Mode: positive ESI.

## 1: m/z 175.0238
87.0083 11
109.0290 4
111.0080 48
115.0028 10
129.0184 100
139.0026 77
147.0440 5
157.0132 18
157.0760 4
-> Composition C6H7O6+; not identified further. Elutes at 4.8 min.
Peak assignments: 157.0132 C6H5O5+; 129.0184 C5H5O4+; 115.0028 C4H3O4+; 111.0080 C5H3O3+; 87.0083 C3H3O3+

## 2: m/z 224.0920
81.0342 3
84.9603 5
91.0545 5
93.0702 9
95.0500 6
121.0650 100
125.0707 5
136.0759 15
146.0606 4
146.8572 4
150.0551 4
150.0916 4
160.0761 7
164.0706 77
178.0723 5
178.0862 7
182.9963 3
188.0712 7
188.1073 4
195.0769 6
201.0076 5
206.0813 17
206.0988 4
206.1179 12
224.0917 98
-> Level 3: related to the [M+H]+ ion of 3-phenyllactic acid, O=C(O)C(O)Cc1ccccc1, with +C2H3NO (+57.0215 Da). So [M+H]+ of C11H13NO4. The link is tentative. Elutes at 5.0 min.
Peak assignments: 224.0917 precursor; 206.0813 C11H12NO3+; 188.0712 C11H10NO2+; 178.0862 C10H12NO2+; 164.0706 C9H10NO2+; 160.0761 C10H10NO+; 150.0916 C9H12NO+; 136.0759 C8H10NO+; 121.0650 C8H9O+; 93.0702 C7H9+; 91.0545 C7H7+

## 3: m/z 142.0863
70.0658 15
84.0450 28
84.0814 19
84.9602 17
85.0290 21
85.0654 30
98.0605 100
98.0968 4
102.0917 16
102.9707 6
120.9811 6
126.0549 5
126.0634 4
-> Composition C7H12NO2+; not identified further. Elutes at 5.0 min.
Peak assignments: 126.0549 C6H8NO2+; 98.0968 C6H12N+; 98.0605 C5H8NO+; 85.0654 C5H9O+; 85.0290 C4H5O2+; 84.0814 C5H10N+; 84.0450 C4H6NO+; 70.0658 C4H8N+

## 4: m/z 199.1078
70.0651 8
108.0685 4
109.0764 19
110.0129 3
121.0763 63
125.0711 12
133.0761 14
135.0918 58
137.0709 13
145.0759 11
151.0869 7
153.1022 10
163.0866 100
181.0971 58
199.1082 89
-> Ion C9H15N2O3+, likely [M+H]+ of C9H14N2O3; structure open. Class: Diazines. Elutes at 4.9 min.
Peak assignments: 199.1082 precursor; 181.0971 C9H13N2O2+; 163.0866 C9H11N2O+; 153.1022 C8H13N2O+; 151.0869 C8H11N2O+; 145.0759 C9H9N2+; 137.0709 C7H9N2O+; 135.0918 C8H11N2+; 133.0761 C8H9N2+; 125.0711 C6H9N2O+; 121.0763 C7H9N2+; 109.0764 C6H9N2+; 70.0651 C4H8N+
Candidates for C9H14N2O3 [M+H]+, with the chance of each: 2-Methyl-3-(2',3',4'-trihydroxybutyl)pyrazine, Cc1nccnc1CC(O)C(O)CO 26%; 4-(6-methylpyrazin-2-yl)butane-1,2,3-triol, Cc1cncc(CC(O)C(O)CO)n1 22%; other 52%

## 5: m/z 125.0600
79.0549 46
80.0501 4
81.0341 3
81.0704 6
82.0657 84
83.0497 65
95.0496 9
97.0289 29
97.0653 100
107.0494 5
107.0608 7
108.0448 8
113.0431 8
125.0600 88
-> Composition C7H9O2+; not identified further. Elutes at 5.0 min.
Peak assignments: 125.0600 precursor; 107.0494 C7H7O+; 97.0653 C6H9O+; 97.0289 C5H5O2+; 95.0496 C6H7O+; 83.0497 C5H7O+; 81.0704 C6H9+; 79.0549 C6H7+

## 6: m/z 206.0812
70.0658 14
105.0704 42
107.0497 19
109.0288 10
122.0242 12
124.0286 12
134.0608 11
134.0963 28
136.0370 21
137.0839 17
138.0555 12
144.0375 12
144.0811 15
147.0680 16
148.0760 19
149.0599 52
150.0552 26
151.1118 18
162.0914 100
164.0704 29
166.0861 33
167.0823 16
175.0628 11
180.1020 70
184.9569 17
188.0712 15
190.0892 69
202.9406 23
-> Composition C11H12NO3+; not identified further. Elutes at 4.9 min.
Peak assignments: 188.0712 C11H10NO2+; 175.0628 C10H9NO2+•; 164.0704 C9H10NO2+; 162.0914 C10H12NO+; 150.0552 C8H8NO2+; 149.0599 C9H9O2+; 148.0760 C9H10NO+; 147.0680 C9H9NO+•; 144.0811 C10H10N+; 138.0555 C7H8NO2+; 137.0839 C8H11NO+•; 134.0963 C9H12N+; 134.0608 C8H8NO+; 122.0242 C6H4NO2+; 109.0288 C6H5O2+; 107.0497 C7H7O+; 105.0704 C8H9+; 70.0658 C4H8N+

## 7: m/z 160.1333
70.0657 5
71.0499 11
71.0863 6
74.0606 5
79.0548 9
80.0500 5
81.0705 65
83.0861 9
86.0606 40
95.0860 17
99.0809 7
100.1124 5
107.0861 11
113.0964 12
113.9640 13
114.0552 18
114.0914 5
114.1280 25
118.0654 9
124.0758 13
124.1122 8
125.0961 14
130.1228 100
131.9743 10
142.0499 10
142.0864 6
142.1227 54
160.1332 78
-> Composition C8H18NO2+; not identified further. Elutes at 4.9 min.
Peak assignments: 160.1332 precursor; 142.1227 C8H16NO+; 130.1228 C7H16NO+; 125.0961 C8H13O+; 124.1122 C8H14N+; 114.1280 C7H16N+; 114.0914 C6H12NO+; 113.0964 C7H13O+; 107.0861 C8H11+; 100.1124 C6H14N+; 99.0809 C6H11O+; 95.0860 C7H11+; 86.0606 C4H8NO+; 83.0861 C6H11+; 81.0705 C6H9+; 80.0500 C5H6N+; 79.0548 C6H7+; 74.0606 C3H8NO+; 71.0863 C5H11+; 71.0499 C4H7O+; 70.0657 C4H8N+

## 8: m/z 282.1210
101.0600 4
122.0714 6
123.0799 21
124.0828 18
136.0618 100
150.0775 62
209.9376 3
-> Composition C11H16N5O4+; not identified further. Elutes at 5.0 min.
Peak assignments: 150.0775 C6H8N5+; 136.0618 C5H6N5+; 123.0799 C8H11O+; 122.0714 C6H8N3+

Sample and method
Acquired on: Q Exactive
Run type: medium control
Medium: modified maltose-yeast extract-malt extract agar
Dataset: Metabolomics of plant pathogen Streptomyces sp. 11-1-2
